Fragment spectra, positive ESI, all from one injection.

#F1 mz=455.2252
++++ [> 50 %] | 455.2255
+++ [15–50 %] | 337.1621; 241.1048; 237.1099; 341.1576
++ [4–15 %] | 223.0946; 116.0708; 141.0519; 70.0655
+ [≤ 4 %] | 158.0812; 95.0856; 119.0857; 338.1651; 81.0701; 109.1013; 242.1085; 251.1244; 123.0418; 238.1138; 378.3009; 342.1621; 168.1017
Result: Ion C21H36NaO9+, likely [M+Na]+ of C21H36O9; structure open. Confidence 0.98. RT = 4.0 min.
Fragment ions: m/z 95.0856 C7H11+ | m/z 119.0857 C9H11+ | m/z 141.0519 C5H10NaO3+ | m/z 223.0946 C10H16NaO4+ | m/z 237.1099 C11H18NaO4+ | m/z 241.1048 C10H18NaO5+ | m/z 337.1621 C16H26NaO6+ | m/z 341.1576 C15H26NaO7+ | m/z 455.2255 C21H36NaO9+ (precursor)

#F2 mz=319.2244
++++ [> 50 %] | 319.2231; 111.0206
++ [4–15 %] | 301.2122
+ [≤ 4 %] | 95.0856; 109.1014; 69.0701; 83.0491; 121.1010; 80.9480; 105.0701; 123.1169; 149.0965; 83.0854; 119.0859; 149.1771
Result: Ion C18H32NaO3+, likely [M+Na]+ of C18H32O3; structure open. Confidence 0.93. RT = 4.1 min.
Fragment ions: m/z 69.0701 C5H9+ | m/z 83.0491 C5H7O+ | m/z 95.0856 C7H11+ | m/z 109.1014 C8H13+ | m/z 121.1010 C9H13+ | m/z 319.2231 C18H32NaO3+ (precursor)

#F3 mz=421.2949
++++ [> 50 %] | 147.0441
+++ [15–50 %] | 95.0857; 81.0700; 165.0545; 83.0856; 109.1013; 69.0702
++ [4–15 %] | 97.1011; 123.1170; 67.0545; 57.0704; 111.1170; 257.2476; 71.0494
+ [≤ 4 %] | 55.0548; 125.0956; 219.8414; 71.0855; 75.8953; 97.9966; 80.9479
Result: The ion is C25H41O5+. Confidence 1.00. RT = 4.1 min.
Fragment ions: m/z 57.0704 C4H9+ | m/z 67.0545 C5H7+ | m/z 69.0702 C5H9+ | m/z 71.0494 C4H7O+ | m/z 81.0700 C6H9+ | m/z 83.0856 C6H11+ | m/z 95.0857 C7H11+ | m/z 97.1011 C7H13+ | m/z 109.1013 C8H13+ | m/z 111.1170 C8H15+ | m/z 123.1170 C9H15+ | m/z 147.0441 C9H7O2+ | m/z 165.0545 C9H9O3+ | m/z 257.2476 C16H33O2+

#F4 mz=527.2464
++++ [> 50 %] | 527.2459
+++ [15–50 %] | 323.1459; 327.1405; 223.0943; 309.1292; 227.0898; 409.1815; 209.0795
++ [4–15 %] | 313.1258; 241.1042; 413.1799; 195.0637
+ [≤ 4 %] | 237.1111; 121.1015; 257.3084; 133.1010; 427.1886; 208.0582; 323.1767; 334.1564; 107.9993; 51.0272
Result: Ion C24H40NaO11+, likely [M+Na]+ of C24H40O11; structure open. Confidence 0.94. RT = 4.0 min.
Fragment ions: m/z 121.1015 C9H13+ | m/z 133.1010 C10H13+ | m/z 195.0637 C8H12NaO4+ | m/z 209.0795 C9H14NaO4+ | m/z 223.0943 C10H16NaO4+ | m/z 227.0898 C9H16NaO5+ | m/z 237.1111 C11H18NaO4+ | m/z 241.1042 C10H18NaO5+ | m/z 313.1258 C13H22NaO7+ | m/z 323.1459 C15H24NaO6+ | m/z 327.1405 C14H24NaO7+ | m/z 527.2459 C24H40NaO11+ (precursor)

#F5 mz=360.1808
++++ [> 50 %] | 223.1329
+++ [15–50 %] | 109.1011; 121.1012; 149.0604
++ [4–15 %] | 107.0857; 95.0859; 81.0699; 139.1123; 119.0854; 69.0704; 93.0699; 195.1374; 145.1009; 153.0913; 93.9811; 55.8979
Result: Tentative composition C20H26NO5+. Confidence 0.78. RT = 4.1 min.
Fragment ions: m/z 69.0704 C5H9+ | m/z 81.0699 C6H9+ | m/z 93.0699 C7H9+ | m/z 95.0859 C7H11+ | m/z 107.0857 C8H11+ | m/z 109.1011 C8H13+ | m/z 119.0854 C9H11+ | m/z 121.1012 C9H13+ | m/z 139.1123 C9H15O+ | m/z 145.1009 C11H13+ | m/z 149.0604 C9H9O2+ | m/z 153.0913 C9H13O2+ | m/z 195.1374 C12H19O2+ | m/z 223.1329 C13H19O3+

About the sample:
Source given for the study: environmental samples
Instrument: Q Exactive
Preparation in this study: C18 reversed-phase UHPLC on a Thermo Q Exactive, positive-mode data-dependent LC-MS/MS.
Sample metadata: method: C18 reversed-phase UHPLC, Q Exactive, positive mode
Title: EMP 500 Metabolomics
